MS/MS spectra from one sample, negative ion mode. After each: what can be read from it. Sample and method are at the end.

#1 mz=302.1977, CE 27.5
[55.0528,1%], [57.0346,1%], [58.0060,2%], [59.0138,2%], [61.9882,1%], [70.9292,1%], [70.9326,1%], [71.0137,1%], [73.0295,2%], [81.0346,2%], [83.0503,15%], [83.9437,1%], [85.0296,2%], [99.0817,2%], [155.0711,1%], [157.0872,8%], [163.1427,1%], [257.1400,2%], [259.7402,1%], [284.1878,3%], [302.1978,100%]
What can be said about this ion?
Likely formula C15H29NO5 ([M-H]-, ion C15H28NO5-).
Assigned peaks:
m/z 57.0346 C3H5O-
m/z 59.0138 C2H3O2-
m/z 71.0137 C3H3O2-
m/z 73.0295 C3H5O2-
m/z 81.0346 C5H5O-
m/z 83.0503 C5H7O-
m/z 85.0296 C4H5O2-
m/z 99.0817 C6H11O-
m/z 155.0711 C8H11O3-
m/z 157.0872 C8H13O3-
m/z 257.1400 C13H21O5- (C2H7N lost)
m/z 284.1878 C15H26NO4- (H2O lost)
m/z 302.1978 C15H28NO5- precursor

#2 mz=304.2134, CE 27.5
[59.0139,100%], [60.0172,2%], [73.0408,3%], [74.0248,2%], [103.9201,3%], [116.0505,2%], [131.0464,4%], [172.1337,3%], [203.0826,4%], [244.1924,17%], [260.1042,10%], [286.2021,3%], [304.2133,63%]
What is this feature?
Ion formula C15H30NO5-; adduct and structure open.
Assigned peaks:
m/z 59.0139 C2H3O2-
m/z 244.1924 C13H26NO3- (C2H4O2 lost)
m/z 304.2133 C15H30NO5- precursor

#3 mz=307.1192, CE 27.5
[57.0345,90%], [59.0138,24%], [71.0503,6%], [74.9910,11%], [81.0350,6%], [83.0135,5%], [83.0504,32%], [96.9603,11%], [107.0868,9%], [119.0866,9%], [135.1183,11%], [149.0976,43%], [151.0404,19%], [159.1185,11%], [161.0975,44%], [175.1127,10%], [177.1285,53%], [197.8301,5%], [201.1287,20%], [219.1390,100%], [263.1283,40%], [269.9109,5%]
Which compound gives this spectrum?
Likely formula C16H20O6 ([M-H]-, ion C16H19O6-).
Assigned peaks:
m/z 57.0345 C3H5O-
m/z 59.0138 C2H3O2-
m/z 71.0503 C4H7O-
m/z 81.0350 C5H5O-
m/z 83.0135 C4H3O2-
m/z 83.0504 C5H7O-
m/z 107.0868 C8H11-
m/z 119.0866 C9H11-
m/z 135.1183 C10H15-
m/z 149.0976 C10H13O-
m/z 151.0404 C8H7O3-
m/z 159.1185 C12H15-
m/z 161.0975 C11H13O-
m/z 175.1127 C12H15O-
m/z 177.1285 C12H17O-
m/z 201.1287 C14H17O-
m/z 219.1390 C14H19O2- (C2O4 lost)

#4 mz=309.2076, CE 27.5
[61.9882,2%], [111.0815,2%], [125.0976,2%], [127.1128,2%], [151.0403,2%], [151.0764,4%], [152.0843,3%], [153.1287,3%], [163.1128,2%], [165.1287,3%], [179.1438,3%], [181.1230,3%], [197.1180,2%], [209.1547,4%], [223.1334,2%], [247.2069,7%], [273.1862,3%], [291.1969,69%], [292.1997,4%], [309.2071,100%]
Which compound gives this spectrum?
Likely formula C18H30O4 ([M-H]-, ion C18H29O4-).
Assigned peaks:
m/z 151.0764 C9H11O2-
m/z 153.1287 C10H17O-
m/z 165.1287 C11H17O-
m/z 179.1438 C12H19O-
m/z 181.1230 C11H17O2-
m/z 209.1547 C13H21O2-
m/z 247.2069 C17H27O- (CH2O3 lost)
m/z 273.1862 C18H25O2- (2 H2O lost)
m/z 291.1969 C18H27O3- (H2O lost)
m/z 309.2071 C18H29O4- precursor

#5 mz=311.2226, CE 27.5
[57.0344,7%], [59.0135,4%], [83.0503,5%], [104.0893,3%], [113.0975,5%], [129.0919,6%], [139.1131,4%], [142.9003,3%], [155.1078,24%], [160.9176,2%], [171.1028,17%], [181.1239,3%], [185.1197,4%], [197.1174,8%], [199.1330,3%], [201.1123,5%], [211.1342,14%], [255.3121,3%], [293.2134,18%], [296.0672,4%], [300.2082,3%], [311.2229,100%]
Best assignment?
Ion formula C18H31O4-; adduct and structure open.
Assigned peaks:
m/z 57.0344 C3H5O-
m/z 59.0135 C2H3O2-
m/z 83.0503 C5H7O-
m/z 113.0975 C7H13O-
m/z 129.0919 C7H13O2-
m/z 139.1131 C9H15O-
m/z 155.1078 C9H15O2-
m/z 171.1028 C9H15O3-
m/z 181.1239 C11H17O2-
m/z 185.1197 C10H17O3-
m/z 211.1342 C12H19O3-
m/z 293.2134 C18H29O3- (H2O lost)
m/z 311.2229 C18H31O4- precursor

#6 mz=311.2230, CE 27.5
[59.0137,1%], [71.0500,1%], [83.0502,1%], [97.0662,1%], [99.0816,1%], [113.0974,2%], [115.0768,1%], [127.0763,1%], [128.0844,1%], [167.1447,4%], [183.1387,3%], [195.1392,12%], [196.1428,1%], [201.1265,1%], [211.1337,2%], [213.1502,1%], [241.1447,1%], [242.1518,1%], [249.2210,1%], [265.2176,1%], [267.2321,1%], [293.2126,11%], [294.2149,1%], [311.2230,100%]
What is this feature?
Ion formula C18H31O4-; adduct and structure open. Likely class: Fatty Acyls.
Assigned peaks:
m/z 59.0137 C2H3O2-
m/z 71.0500 C4H7O-
m/z 83.0502 C5H7O-
m/z 97.0662 C6H9O-
m/z 99.0816 C6H11O-
m/z 113.0974 C7H13O-
m/z 115.0768 C6H11O2-
m/z 127.0763 C7H11O2-
m/z 167.1447 C11H19O-
m/z 183.1387 C11H19O2-
m/z 195.1392 C12H19O2-
m/z 211.1337 C12H19O3-
m/z 213.1502 C12H21O3- (C6H10O lost)
m/z 241.1447 C13H21O4- (C5H10 lost)
m/z 265.2176 C17H29O2- (CH2O2 lost)
m/z 293.2126 C18H29O3- (H2O lost)
m/z 311.2230 C18H31O4- precursor

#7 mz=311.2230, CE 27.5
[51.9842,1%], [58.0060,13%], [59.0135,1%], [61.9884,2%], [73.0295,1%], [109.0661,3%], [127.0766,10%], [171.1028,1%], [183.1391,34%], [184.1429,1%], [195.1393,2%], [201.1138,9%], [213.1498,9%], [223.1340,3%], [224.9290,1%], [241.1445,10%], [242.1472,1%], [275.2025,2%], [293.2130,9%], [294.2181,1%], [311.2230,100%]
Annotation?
Ion formula C18H31O4-; adduct and structure open. Likely class: Fatty Acyls.
Assigned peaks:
m/z 73.0295 C3H5O2-
m/z 109.0661 C7H9O-
m/z 127.0766 C7H11O2-
m/z 183.1391 C11H19O2-
m/z 195.1393 C12H19O2-
m/z 201.1138 C10H17O4-
m/z 213.1498 C12H21O3- (C6H10O lost)
m/z 223.1340 C13H19O3- (C5H12O lost)
m/z 241.1445 C13H21O4- (C5H10 lost)
m/z 275.2025 C18H27O2- (2 H2O lost)
m/z 293.2130 C18H29O3- (H2O lost)
m/z 311.2230 C18H31O4- precursor

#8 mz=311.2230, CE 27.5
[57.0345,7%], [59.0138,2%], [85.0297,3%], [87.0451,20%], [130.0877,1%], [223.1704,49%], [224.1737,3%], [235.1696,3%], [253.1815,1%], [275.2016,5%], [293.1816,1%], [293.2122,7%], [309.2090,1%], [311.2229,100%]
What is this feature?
Ion formula C18H31O4-; adduct and structure open.
Assigned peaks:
m/z 57.0345 C3H5O-
m/z 85.0297 C4H5O2-
m/z 87.0451 C4H7O2-
m/z 223.1704 C14H23O2- (C4H8O2 lost)
m/z 275.2016 C18H27O2- (2 H2O lost)
m/z 293.2122 C18H29O3- (H2O lost)
m/z 311.2229 C18H31O4- precursor

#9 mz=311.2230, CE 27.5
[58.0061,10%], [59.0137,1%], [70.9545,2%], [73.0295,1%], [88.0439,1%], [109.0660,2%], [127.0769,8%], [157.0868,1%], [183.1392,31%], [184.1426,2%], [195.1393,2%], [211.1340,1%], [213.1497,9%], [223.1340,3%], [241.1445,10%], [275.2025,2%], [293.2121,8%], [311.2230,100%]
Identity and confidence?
Ion formula C18H31O4-; adduct and structure open.
Assigned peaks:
m/z 73.0295 C3H5O2-
m/z 109.0660 C7H9O-
m/z 127.0769 C7H11O2-
m/z 183.1392 C11H19O2-
m/z 195.1393 C12H19O2-
m/z 213.1497 C12H21O3- (C6H10O lost)
m/z 223.1340 C13H19O3- (C5H12O lost)
m/z 241.1445 C13H21O4- (C5H10 lost)
m/z 275.2025 C18H27O2- (2 H2O lost)
m/z 293.2121 C18H29O3- (H2O lost)
m/z 311.2230 C18H31O4- precursor

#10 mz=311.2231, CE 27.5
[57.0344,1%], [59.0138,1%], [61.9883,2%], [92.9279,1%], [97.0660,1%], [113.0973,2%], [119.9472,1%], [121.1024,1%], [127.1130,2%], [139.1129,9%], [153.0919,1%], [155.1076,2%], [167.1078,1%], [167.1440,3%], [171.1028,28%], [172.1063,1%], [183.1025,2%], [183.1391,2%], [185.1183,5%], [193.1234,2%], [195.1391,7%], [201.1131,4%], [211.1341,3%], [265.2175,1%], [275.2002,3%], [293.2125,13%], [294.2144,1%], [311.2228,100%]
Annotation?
Ion formula C18H31O4-; adduct and structure open.
Assigned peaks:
m/z 113.0973 C7H13O-
m/z 127.1130 C8H15O-
m/z 139.1129 C9H15O-
m/z 155.1076 C9H15O2-
m/z 167.1440 C11H19O-
m/z 171.1028 C9H15O3-
m/z 183.1025 C10H15O3-
m/z 183.1391 C11H19O2-
m/z 185.1183 C10H17O3-
m/z 193.1234 C12H17O2-
m/z 195.1391 C12H19O2-
m/z 201.1131 C10H17O4-
m/z 211.1341 C12H19O3-
m/z 293.2125 C18H29O3- (H2O lost)
m/z 311.2228 C18H31O4- precursor

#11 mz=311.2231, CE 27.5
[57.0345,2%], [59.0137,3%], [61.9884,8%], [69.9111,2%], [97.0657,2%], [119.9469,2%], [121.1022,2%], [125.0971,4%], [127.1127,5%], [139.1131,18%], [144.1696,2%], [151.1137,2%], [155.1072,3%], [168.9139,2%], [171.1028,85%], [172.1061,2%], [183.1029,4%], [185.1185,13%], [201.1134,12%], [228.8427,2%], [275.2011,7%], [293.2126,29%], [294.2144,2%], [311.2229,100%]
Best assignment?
Ion formula C18H31O4-; adduct and structure open.
Assigned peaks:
m/z 125.0971 C8H13O-
m/z 127.1127 C8H15O-
m/z 139.1131 C9H15O-
m/z 171.1028 C9H15O3-
m/z 183.1029 C10H15O3-
m/z 185.1185 C10H17O3-
m/z 201.1134 C10H17O4-
m/z 293.2126 C18H29O3- (H2O lost)
m/z 311.2229 C18H31O4- precursor

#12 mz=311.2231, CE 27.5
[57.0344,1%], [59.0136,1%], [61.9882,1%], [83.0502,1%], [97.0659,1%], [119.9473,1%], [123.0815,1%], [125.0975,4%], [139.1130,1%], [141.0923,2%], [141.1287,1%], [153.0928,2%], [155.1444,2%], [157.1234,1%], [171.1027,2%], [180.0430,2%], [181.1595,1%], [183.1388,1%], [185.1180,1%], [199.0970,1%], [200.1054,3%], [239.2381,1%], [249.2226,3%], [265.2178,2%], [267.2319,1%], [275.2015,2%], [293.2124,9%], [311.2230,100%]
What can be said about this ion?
Ion formula C18H31O4-; adduct and structure open. Likely class: Fatty Acyls.
Assigned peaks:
m/z 57.0344 C3H5O-
m/z 59.0136 C2H3O2-
m/z 83.0502 C5H7O-
m/z 97.0659 C6H9O-
m/z 123.0815 C8H11O-
m/z 125.0975 C8H13O-
m/z 139.1130 C9H15O-
m/z 141.0923 C8H13O2-
m/z 141.1287 C9H17O-
m/z 153.0928 C9H13O2-
m/z 155.1444 C10H19O-
m/z 157.1234 C9H17O2-
m/z 171.1027 C9H15O3-
m/z 181.1595 C12H21O-
m/z 183.1388 C11H19O2-
m/z 185.1180 C10H17O3-
m/z 239.2381 C16H31O- (C2O3 lost)
m/z 249.2226 C17H29O- (CH2O3 lost)
m/z 265.2178 C17H29O2- (CH2O2 lost)
m/z 275.2015 C18H27O2- (2 H2O lost)
m/z 293.2124 C18H29O3- (H2O lost)
m/z 311.2230 C18H31O4- precursor

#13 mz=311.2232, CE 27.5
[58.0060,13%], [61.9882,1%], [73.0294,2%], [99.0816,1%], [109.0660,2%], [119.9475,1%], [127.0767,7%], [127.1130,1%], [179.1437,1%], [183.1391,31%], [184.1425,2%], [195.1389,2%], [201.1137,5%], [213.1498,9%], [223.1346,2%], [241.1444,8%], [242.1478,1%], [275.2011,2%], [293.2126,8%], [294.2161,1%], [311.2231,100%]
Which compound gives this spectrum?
Ion formula C18H31O4-; adduct and structure open. Likely class: Fatty Acyls.
Assigned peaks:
m/z 73.0294 C3H5O2-
m/z 109.0660 C7H9O-
m/z 127.0767 C7H11O2-
m/z 183.1391 C11H19O2-
m/z 195.1389 C12H19O2-
m/z 201.1137 C10H17O4-
m/z 213.1498 C12H21O3- (C6H10O lost)
m/z 223.1346 C13H19O3- (C5H12O lost)
m/z 241.1444 C13H21O4- (C5H10 lost)
m/z 293.2126 C18H29O3- (H2O lost)
m/z 311.2231 C18H31O4- precursor

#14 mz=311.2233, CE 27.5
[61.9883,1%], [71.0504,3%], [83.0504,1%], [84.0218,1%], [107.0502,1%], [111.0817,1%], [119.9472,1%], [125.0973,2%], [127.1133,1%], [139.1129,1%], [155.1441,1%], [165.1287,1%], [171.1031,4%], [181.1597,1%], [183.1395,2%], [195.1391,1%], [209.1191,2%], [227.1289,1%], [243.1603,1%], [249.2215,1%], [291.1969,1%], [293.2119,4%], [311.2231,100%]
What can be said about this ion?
Ion formula C18H31O4-; adduct and structure open. Likely class: Fatty Acyls.
Assigned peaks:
m/z 71.0504 C4H7O-
m/z 83.0504 C5H7O-
m/z 107.0502 C7H7O-
m/z 111.0817 C7H11O-
m/z 125.0973 C8H13O-
m/z 127.1133 C8H15O-
m/z 139.1129 C9H15O-
m/z 155.1441 C10H19O-
m/z 165.1287 C11H17O-
m/z 171.1031 C9H15O3-
m/z 181.1597 C12H21O-
m/z 183.1395 C11H19O2-
m/z 195.1391 C12H19O2-
m/z 209.1191 C12H17O3-
m/z 227.1289 C12H19O4- (C6H12 lost)
m/z 243.1603 C13H23O4- (C5H8 lost)
m/z 293.2119 C18H29O3- (H2O lost)
m/z 311.2231 C18H31O4- precursor

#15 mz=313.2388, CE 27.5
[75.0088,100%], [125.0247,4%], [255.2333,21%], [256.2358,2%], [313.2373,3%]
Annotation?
Likely formula C18H34O4 ([M-H]-, ion C18H33O4-).
Assigned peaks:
m/z 75.0088 C2H3O3-
m/z 255.2333 C16H31O2- (C2H2O2 lost)
m/z 313.2373 C18H33O4- precursor
Chance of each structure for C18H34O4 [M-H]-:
2-hexadecanoyloxyacetic acid, CCCCCCCCCCCCCCCC(=O)OCC(=O)O: 31%
none of these: 69%

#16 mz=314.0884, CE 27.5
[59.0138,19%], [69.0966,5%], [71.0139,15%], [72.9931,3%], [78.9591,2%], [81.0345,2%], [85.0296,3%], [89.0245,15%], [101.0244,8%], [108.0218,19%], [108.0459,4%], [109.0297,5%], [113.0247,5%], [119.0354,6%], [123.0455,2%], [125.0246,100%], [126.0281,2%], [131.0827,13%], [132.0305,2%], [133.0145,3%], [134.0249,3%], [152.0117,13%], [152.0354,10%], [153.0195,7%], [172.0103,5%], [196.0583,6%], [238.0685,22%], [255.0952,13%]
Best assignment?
Likely formula C13H17NO8 ([M-H]-, ion C13H16NO8-).
Assigned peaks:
m/z 59.0138 C2H3O2-
m/z 71.0139 C3H3O2-
m/z 89.0245 C3H5O3-
m/z 101.0244 C4H5O3-
m/z 108.0218 C6H4O2-•
m/z 109.0297 C6H5O2-
m/z 113.0247 C5H5O3-
m/z 119.0354 C4H7O4-
m/z 125.0246 C6H5O3-
m/z 152.0117 C7H4O4-•
m/z 152.0354 C7H6NO3-
m/z 153.0195 C7H5O4-
m/z 172.0103 C2H6NO8-

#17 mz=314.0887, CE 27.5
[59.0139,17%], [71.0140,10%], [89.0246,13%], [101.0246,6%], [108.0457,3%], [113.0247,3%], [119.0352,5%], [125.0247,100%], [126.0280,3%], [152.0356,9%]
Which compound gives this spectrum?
Likely formula C13H17NO8 ([M-H]-, ion C13H16NO8-).
Assigned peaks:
m/z 59.0139 C2H3O2-
m/z 71.0140 C3H3O2-
m/z 89.0246 C3H5O3-
m/z 101.0246 C4H5O3-
m/z 119.0352 C4H7O4-
m/z 125.0247 C6H5O3-
m/z 152.0356 C7H6NO3-

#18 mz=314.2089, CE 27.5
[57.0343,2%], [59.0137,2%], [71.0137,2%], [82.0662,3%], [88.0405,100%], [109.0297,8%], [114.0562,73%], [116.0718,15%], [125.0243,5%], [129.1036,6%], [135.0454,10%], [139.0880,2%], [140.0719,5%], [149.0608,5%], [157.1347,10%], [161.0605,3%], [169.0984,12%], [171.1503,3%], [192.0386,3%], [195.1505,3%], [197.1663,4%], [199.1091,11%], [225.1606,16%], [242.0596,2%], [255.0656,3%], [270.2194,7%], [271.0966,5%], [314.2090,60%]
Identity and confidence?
Likely formula C15H29N3O4 ([M-H]-, ion C15H28N3O4-).
Assigned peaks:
m/z 88.0405 C3H6NO2-
m/z 109.0297 C6H5O2-
m/z 114.0562 C5H8NO2-
m/z 116.0718 C5H10NO2-
m/z 125.0243 C6H5O3-
m/z 129.1036 C6H13N2O-
m/z 135.0454 C8H7O2-
m/z 140.0719 C7H10NO2-
m/z 149.0608 C9H9O2-
m/z 157.1347 C8H17N2O-
m/z 169.0984 C8H13N2O2-
m/z 199.1091 C9H15N2O3-
m/z 225.1606 C12H21N2O2- (C3H7NO2 lost)
m/z 270.2194 C14H28N3O2- (CO2 lost)
m/z 314.2090 C15H28N3O4- precursor
Chance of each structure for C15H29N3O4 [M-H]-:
Leu-Leu-Ala, CC(C)CC(N)C(=O)NC(CC(C)C)C(=O)NC(C)C(=O)O: 13%
Ile-Leu-Ala, CCC(C)C(N)C(=O)NC(CC(C)C)C(=O)NC(C)C(=O)O: 3%
none of these: 84%

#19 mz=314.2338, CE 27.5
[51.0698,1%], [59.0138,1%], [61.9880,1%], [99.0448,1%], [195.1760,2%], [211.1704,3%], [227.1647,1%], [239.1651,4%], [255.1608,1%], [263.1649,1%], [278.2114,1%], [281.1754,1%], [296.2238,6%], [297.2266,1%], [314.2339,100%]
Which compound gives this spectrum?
Ion formula C17H32NO4-; adduct and structure open.
Assigned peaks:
m/z 59.0138 C2H3O2-
m/z 99.0448 C5H7O2-
m/z 195.1760 C13H23O-
m/z 211.1704 C13H23O2-
m/z 239.1651 C14H23O3- (C3H9NO lost)
m/z 255.1608 C14H23O4- (C3H9N lost)
m/z 296.2238 C17H30NO3- (H2O lost)
m/z 314.2339 C17H32NO4- precursor
Chance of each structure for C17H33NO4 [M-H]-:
2-aminoheptadecanedioic acid, NC(CCCCCCCCCCCCCCC(=O)O)C(=O)O: 13%
6-(decylamino)-4-(hydroxymethyl)cyclohex-4-ene-1,2,3-triol, CCCCCCCCCCNC1C=C(CO)C(O)C(O)C1O: 8%
none of these: 79%

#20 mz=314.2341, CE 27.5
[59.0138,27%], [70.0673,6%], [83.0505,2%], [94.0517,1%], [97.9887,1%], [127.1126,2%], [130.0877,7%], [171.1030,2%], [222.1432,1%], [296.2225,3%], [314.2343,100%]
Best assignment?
Tentative composition C17H32NO4-.
Assigned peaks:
m/z 59.0138 C2H3O2-
m/z 70.0673 C4H8N-
m/z 83.0505 C5H7O-
m/z 94.0517 C2H8NO3-
m/z 97.9887 C3NO3-
m/z 127.1126 C8H15O-
m/z 130.0877 C6H12NO2-
m/z 171.1030 C9H15O3-
m/z 314.2343 C17H32NO4- precursor

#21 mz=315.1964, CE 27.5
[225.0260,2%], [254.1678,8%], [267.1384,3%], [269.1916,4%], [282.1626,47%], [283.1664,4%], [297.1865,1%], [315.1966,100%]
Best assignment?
Ion formula C20H27O3-; adduct and structure open.
Assigned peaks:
m/z 254.1678 C18H22O-•
m/z 269.1916 C19H25O- (CH2O2 lost)
m/z 282.1626 C19H22O2-•
m/z 315.1966 C20H27O3- precursor

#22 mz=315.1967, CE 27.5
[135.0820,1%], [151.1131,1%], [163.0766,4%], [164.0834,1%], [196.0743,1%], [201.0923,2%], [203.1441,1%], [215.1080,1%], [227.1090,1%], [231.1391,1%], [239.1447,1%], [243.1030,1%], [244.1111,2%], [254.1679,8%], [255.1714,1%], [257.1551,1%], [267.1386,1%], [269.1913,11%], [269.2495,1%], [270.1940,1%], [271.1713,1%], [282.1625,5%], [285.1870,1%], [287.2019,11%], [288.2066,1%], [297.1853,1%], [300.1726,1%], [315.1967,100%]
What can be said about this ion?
Ion formula C20H27O3-; adduct and structure open.
Assigned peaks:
m/z 135.0820 C9H11O-
m/z 151.1131 C10H15O-
m/z 163.0766 C10H11O2-
m/z 201.0923 C13H13O2-
m/z 203.1441 C14H19O-
m/z 215.1080 C14H15O2-
m/z 227.1090 C15H15O2- (C5H12O lost)
m/z 231.1391 C15H19O2- (C5H8O lost)
m/z 239.1447 C17H19O- (C3H8O2 lost)
m/z 243.1030 C15H15O3- (C5H12 lost)
m/z 244.1111 C15H16O3-•
m/z 254.1679 C18H22O-•
m/z 257.1551 C17H21O2- (C3H6O lost)
m/z 269.1913 C19H25O- (CH2O2 lost)
m/z 271.1713 C18H23O2- (C2H4O lost)
m/z 282.1625 C19H22O2-•
m/z 285.1870 C19H25O2- (CH2O lost)
m/z 287.2019 C19H27O2- (CO lost)
m/z 315.1967 C20H27O3- precursor
